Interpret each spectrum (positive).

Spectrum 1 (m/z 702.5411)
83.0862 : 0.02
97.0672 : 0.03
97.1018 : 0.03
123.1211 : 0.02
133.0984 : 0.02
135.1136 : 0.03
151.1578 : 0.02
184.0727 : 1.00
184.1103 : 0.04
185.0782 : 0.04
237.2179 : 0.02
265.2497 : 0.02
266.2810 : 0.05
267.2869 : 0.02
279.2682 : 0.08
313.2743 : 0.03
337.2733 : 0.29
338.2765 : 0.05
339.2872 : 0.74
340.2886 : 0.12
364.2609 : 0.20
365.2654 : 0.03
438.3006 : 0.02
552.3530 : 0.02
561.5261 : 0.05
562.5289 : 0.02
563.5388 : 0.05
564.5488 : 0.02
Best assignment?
Ion formula C39H77NO7P+; adduct and structure open. Confidence 1.00. Eluted at 7.7 min.
Fragment ions: m/z 279.2682 C19H35O+; m/z 337.2733 C21H37O3+; m/z 339.2872 C21H39O3+; m/z 563.5388 C37H71O3+

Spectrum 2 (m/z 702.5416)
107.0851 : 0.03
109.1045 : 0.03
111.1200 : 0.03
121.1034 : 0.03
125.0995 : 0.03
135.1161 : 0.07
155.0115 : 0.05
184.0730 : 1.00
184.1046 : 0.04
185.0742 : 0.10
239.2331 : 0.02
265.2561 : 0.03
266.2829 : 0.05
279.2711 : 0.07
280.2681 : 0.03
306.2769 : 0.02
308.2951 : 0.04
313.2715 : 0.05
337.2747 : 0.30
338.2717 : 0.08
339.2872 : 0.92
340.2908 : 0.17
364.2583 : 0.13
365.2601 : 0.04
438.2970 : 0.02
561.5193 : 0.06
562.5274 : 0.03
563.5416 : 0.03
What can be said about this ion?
Ion formula C39H77NO7P+; adduct and structure open. Confidence 0.96. Eluted at 7.7 min.
Fragment ions: m/z 135.1161 C10H15+; m/z 266.2829 C18H36N+; m/z 313.2715 C19H37O3+; m/z 337.2747 C24H35N+•; m/z 339.2872 C21H39O3+; m/z 364.2583 C22H36O4+•

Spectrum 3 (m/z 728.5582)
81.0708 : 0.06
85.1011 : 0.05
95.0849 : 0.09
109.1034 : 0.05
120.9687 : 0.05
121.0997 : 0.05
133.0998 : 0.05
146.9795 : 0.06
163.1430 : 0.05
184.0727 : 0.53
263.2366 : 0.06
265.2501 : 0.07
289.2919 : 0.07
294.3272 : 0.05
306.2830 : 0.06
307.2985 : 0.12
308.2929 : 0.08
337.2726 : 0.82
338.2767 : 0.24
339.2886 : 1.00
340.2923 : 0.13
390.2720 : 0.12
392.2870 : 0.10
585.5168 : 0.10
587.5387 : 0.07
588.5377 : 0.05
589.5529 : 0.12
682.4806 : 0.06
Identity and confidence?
Ion formula C41H79NO7P+; adduct and structure open. Confidence 1.00. Eluted at 7.9 min.
Fragment ions: m/z 85.1011 C6H13+; m/z 95.0849 C7H11+; m/z 120.9687 C2H2O4P+; m/z 133.0998 C10H13+; m/z 263.2366 C18H31O+; m/z 307.2985 C21H39O+; m/z 308.2929 C20H38NO+; m/z 337.2726 C21H37O3+; m/z 339.2886 C21H39O3+; m/z 587.5387 C39H71O3+; m/z 589.5529 C39H73O3+

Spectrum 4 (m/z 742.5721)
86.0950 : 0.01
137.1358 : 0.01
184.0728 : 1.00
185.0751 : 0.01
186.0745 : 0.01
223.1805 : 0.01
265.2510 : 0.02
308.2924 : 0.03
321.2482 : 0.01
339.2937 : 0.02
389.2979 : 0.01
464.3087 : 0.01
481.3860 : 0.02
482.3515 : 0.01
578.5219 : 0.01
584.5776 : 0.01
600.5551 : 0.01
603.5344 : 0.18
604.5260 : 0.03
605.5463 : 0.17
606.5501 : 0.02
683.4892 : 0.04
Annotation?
ether phosphatidylcholine; PC O-34:3; C42H80NO7P; [M+H]+. Eluted at 8.1 min.
Fragment ions: m/z 603.5344 C39H71O4+; m/z 605.5463 C39H73O4+

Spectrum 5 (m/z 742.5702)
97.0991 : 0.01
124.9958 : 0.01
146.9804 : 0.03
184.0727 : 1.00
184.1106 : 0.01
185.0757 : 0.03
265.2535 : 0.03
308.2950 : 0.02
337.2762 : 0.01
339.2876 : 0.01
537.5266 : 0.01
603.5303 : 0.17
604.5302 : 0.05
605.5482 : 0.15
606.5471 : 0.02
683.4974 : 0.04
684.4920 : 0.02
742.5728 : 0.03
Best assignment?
C42H81NO7P+; most likely C42H80NO7P as [M+H]+. No structure assigned. Confidence 0.93. Eluted at 8.2 min.
Fragment ions: m/z 603.5303 C39H71O4+; m/z 604.5302 C38H70NO4+; m/z 605.5482 C39H73O4+; m/z 683.4974 C39H72O7P+ (C3H9N lost); m/z 742.5728 C42H81NO7P+ (precursor)

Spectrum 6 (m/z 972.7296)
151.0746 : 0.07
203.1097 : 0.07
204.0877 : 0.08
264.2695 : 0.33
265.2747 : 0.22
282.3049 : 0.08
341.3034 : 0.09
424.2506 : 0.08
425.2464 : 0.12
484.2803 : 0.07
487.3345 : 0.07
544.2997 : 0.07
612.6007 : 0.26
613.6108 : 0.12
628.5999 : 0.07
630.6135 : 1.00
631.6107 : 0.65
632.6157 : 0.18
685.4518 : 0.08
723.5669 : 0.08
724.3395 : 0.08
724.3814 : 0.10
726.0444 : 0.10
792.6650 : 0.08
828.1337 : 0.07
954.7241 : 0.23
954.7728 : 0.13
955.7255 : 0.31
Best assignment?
C54H102NO13+; most likely C54H101NO13 as [M+H]+. No structure assigned. Likely class: Sphingolipids. Confidence 0.91. Eluted at 8.2 min.
Fragment ions: m/z 151.0746 C9H11O2+; m/z 341.3034 C21H41O3+; m/z 425.2464 C30H33O2+; m/z 487.3345 C37H43+; m/z 613.6108 C39H81O4+; m/z 628.5999 C42H78NO2+; m/z 630.6135 C42H80NO2+; m/z 685.4518 C37H65O11+; m/z 954.7241 C54H100NO12+ (H2O lost); m/z 955.7255 C54H101NO12+•

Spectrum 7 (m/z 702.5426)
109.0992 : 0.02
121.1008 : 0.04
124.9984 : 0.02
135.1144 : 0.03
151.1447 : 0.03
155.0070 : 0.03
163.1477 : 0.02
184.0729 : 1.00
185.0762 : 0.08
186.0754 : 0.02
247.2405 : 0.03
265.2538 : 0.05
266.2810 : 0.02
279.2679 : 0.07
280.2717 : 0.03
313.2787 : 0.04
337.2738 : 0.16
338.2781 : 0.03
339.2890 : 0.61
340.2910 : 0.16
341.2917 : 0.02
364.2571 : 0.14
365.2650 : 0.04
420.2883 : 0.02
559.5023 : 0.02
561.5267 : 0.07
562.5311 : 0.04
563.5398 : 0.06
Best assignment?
Ion formula C39H77NO7P+; adduct and structure open. Likely class: Glycerophospholipids. Confidence 1.00. Eluted at 8.2 min.
Fragment ions: m/z 279.2679 C19H35O+; m/z 337.2738 C21H37O3+; m/z 339.2890 C21H39O3+; m/z 563.5398 C37H71O3+

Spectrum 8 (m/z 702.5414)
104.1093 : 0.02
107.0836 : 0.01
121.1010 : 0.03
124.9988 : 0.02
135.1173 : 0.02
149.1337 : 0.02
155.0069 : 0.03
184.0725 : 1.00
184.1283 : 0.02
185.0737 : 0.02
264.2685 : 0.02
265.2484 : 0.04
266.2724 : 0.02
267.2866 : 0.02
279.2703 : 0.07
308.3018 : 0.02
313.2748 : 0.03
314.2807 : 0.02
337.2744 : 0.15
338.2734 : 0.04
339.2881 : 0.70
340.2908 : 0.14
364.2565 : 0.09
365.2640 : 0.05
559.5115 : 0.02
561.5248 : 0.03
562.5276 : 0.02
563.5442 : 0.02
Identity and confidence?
Ion formula C39H77NO7P+; adduct and structure open. Confidence 1.00. Eluted at 8.2 min.
Fragment ions: m/z 339.2881 C21H39O3+

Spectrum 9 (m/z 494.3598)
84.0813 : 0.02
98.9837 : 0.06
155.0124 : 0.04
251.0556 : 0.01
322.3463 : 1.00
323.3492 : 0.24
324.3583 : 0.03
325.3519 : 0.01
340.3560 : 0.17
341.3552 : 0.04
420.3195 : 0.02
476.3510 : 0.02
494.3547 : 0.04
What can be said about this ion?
Lipid LPE O-20:1 (C25H52NO6P, [M+H]+), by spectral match. The chain is known only by its carbons and double bonds. Eluted at 8.4 min.
Fragment ions: m/z 322.3463 C22H44N+; m/z 340.3560 C22H46NO+; m/z 494.3547 C25H53NO6P+ (precursor)

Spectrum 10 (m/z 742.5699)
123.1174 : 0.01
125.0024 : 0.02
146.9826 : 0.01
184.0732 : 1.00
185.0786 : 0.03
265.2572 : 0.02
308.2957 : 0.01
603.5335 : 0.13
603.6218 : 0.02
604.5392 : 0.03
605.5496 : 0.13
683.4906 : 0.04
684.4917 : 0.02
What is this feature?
Level 3: PC O-34:3 | C42H80NO7P | [M+H]+. Eluted at 8.4 min.
Fragment ions: m/z 603.5335 C39H71O4+; m/z 605.5496 C39H73O4+

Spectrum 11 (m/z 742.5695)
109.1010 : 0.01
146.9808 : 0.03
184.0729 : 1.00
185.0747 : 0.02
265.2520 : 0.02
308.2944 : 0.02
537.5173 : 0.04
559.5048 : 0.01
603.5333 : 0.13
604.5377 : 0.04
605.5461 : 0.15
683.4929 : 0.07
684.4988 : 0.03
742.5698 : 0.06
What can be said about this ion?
C42H81NO7P+; most likely C42H80NO7P as [M+H]+. No structure assigned. Confidence 0.93. Eluted at 8.4 min.
Fragment ions: m/z 603.5333 C39H71O4+; m/z 605.5461 C39H73O4+

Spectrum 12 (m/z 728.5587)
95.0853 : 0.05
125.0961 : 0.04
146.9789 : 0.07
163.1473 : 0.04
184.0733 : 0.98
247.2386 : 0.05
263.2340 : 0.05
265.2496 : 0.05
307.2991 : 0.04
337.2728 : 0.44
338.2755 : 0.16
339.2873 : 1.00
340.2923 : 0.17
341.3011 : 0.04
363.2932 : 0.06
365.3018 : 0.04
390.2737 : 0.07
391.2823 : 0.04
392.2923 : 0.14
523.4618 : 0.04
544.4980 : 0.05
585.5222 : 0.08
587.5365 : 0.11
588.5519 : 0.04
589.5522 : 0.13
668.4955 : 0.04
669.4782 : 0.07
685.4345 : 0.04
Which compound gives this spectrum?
Ion formula C41H79NO7P+; adduct and structure open. Confidence 1.00. Eluted at 8.5 min.
Fragment ions: m/z 95.0853 C7H11+; m/z 163.1473 C12H19+; m/z 307.2991 C21H39O+; m/z 337.2728 C21H37O3+; m/z 339.2873 C21H39O3+; m/z 585.5222 C39H69O3+; m/z 587.5365 C39H71O3+; m/z 589.5522 C39H73O3+

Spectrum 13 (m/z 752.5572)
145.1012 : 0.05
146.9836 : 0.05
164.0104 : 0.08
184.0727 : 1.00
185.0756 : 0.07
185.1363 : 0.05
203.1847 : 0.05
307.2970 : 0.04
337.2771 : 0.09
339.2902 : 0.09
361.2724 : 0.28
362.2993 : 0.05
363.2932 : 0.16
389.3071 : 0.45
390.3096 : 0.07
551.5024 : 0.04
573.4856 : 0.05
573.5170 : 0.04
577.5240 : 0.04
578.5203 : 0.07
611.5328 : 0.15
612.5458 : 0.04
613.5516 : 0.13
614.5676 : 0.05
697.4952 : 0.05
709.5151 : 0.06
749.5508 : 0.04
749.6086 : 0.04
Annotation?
Ion formula C43H79NO7P+; adduct and structure open. Confidence 0.98. Eluted at 8.5 min.
Fragment ions: m/z 145.1012 C11H13+; m/z 146.9836 C4H4O4P+; m/z 164.0104 C4H7NO4P+; m/z 361.2724 C23H37O3+; m/z 389.3071 C28H39N+•; m/z 573.4856 C37H65O4+; m/z 612.5458 C37H75NO3P+; m/z 613.5516 C41H73O3+; m/z 709.5151 C41H74O7P+ (C2H5N lost)

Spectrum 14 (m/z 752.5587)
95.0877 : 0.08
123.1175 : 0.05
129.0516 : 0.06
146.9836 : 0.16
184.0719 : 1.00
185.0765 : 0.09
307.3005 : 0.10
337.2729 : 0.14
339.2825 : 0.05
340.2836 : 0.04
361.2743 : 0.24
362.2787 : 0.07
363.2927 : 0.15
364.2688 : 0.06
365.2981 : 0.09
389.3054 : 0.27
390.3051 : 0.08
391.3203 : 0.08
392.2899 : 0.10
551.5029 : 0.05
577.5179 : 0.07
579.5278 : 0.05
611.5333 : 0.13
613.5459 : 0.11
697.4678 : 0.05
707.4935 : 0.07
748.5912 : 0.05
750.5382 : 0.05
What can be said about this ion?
Ion formula C43H79NO7P+; adduct and structure open. Confidence 0.98. Eluted at 8.5 min.
Fragment ions: m/z 146.9836 C4H4O4P+; m/z 337.2729 C21H37O3+; m/z 340.2836 C20H38NO3+; m/z 389.3054 C25H41O3+; m/z 391.3203 C25H43O3+; m/z 392.2899 C20H43NO4P+; m/z 551.5029 C35H67O4+; m/z 577.5179 C37H69O4+

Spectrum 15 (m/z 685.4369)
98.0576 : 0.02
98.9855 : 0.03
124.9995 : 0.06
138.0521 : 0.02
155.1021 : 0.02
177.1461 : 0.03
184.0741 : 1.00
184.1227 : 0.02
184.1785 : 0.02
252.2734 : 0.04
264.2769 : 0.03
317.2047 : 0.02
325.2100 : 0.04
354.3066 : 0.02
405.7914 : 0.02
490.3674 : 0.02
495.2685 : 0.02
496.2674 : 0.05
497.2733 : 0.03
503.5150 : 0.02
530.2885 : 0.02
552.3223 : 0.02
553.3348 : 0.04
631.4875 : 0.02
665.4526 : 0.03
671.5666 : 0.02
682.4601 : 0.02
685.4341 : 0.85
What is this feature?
Unassigned. Eluted at 8.5 min.

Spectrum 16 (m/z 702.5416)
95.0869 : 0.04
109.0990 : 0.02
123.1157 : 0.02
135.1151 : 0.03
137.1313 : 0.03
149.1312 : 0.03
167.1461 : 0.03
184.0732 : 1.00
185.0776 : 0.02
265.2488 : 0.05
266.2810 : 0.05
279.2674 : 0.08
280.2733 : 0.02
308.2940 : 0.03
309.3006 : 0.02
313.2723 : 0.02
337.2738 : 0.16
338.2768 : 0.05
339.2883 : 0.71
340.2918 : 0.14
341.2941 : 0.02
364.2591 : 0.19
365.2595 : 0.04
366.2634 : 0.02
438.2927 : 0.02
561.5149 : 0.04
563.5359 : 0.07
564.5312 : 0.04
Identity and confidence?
Ion formula C39H77NO7P+; adduct and structure open. Confidence 1.00. Eluted at 8.7 min.
Fragment ions: m/z 279.2674 C19H35O+; m/z 337.2738 C21H37O3+; m/z 339.2883 C21H39O3+; m/z 364.2591 C18H39NO4P+; m/z 563.5359 C37H71O3+

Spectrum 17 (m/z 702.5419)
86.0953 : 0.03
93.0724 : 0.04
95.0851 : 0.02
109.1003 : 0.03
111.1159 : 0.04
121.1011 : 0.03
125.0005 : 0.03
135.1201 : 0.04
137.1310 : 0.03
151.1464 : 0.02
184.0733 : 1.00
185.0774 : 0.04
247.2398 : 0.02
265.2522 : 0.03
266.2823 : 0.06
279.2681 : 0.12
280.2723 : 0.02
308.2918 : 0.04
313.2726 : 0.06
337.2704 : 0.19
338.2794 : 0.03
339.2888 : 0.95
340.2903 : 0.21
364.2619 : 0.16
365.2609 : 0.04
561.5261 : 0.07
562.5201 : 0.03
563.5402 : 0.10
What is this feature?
Ion formula C39H77NO7P+; adduct and structure open. Likely class: Glycerophospholipids. Confidence 1.00. Eluted at 8.8 min.
Fragment ions: m/z 111.1159 C8H15+; m/z 266.2823 C18H36N+; m/z 279.2681 C19H35O+; m/z 313.2726 C19H37O3+; m/z 339.2888 C21H39O3+; m/z 364.2619 C25H34NO+; m/z 563.5402 C37H71O3+

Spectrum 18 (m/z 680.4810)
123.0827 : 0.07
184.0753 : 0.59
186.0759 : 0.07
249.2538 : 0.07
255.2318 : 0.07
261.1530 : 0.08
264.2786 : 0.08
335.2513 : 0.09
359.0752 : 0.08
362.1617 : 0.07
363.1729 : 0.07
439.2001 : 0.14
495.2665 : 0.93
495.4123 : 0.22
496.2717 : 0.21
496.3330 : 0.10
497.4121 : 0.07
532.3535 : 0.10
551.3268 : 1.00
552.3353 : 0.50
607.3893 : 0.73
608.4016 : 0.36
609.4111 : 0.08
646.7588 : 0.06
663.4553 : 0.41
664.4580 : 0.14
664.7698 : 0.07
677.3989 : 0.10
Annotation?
Ion formula C42H67NO4P+; adduct and structure open. Confidence 0.91. Eluted at 8.8 min.
Fragment ions: m/z 363.1729 C27H23O+; m/z 439.2001 C26H32O4P+; m/z 495.2665 C30H40O4P+; m/z 532.3535 C31H51NO4P+; m/z 551.3268 C34H48O4P+; m/z 552.3353 C34H49O4P+•; m/z 607.3893 C38H56O4P+ (C4H11N lost)

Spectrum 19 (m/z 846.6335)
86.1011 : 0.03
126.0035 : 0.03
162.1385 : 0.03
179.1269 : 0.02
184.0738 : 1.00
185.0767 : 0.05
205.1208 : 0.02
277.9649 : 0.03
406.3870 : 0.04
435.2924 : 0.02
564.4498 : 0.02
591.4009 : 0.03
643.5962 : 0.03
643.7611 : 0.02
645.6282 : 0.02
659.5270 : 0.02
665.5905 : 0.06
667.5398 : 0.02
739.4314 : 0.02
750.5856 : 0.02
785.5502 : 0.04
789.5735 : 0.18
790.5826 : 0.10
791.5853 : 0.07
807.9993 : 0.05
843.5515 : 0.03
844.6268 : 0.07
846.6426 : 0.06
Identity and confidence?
[M+H]+ of PC O-42:7, C50H88NO7P (rule-based lipid annotation). Eluted at 9.0 min.
Fragment ions: m/z 789.5735 C47H82O7P+ (C3H7N lost); m/z 790.5826 C47H83O7P+•; m/z 846.6426 C50H89NO7P+ (precursor)

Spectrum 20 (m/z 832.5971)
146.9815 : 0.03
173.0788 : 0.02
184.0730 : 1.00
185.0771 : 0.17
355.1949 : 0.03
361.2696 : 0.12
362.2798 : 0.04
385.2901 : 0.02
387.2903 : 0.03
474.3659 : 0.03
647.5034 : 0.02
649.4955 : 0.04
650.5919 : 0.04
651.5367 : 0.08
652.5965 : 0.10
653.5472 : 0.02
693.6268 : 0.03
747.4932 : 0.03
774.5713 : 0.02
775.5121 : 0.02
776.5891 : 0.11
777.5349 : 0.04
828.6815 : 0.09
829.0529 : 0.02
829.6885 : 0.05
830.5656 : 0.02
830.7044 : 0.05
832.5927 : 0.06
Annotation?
Not annotated. Eluted at 9.0 min.

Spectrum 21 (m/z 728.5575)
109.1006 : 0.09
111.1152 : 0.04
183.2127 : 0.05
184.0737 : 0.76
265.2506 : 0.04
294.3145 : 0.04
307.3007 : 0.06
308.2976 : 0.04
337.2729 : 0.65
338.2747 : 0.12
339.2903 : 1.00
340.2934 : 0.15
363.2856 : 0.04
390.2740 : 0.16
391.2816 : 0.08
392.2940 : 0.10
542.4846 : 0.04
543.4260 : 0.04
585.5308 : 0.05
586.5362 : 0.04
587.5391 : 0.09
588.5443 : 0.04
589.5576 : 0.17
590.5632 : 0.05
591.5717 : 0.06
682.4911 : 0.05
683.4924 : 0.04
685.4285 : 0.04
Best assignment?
Ion formula C41H79NO7P+; adduct and structure open. Confidence 1.00. Eluted at 9.0 min.
Fragment ions: m/z 109.1006 C8H13+; m/z 265.2506 C18H33O+; m/z 294.3145 C20H40N+; m/z 337.2729 C21H37O3+; m/z 339.2903 C24H37N+•; m/z 390.2740 C20H41NO4P+; m/z 391.2816 C24H39O4+; m/z 392.2940 C27H38NO+; m/z 587.5391 C39H71O3+; m/z 591.5717 C39H75O3+

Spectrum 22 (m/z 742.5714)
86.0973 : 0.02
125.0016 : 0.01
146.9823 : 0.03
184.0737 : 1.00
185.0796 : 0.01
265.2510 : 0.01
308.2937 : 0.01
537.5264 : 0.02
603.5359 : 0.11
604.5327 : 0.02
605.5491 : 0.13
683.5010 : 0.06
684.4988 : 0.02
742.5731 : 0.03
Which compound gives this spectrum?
C42H81NO7P+; most likely C42H80NO7P as [M+H]+. No structure assigned. Confidence 0.94. Eluted at 9.0 min.
Fragment ions: m/z 605.5491 C39H73O4+; m/z 683.5010 C39H72O7P+ (C3H9N lost); m/z 742.5731 C42H81NO7P+ (precursor)

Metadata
Source: Homo sapiens
Acquired on: maXis
This injection: clinical group: cystic fibrosis; material: sputum; method: Bruker maXis Impact II, C18 reversed-phase LC-MS/MS; extract: ethyl acetate and methanol
Project: Longitudinal CF Sputum Samples
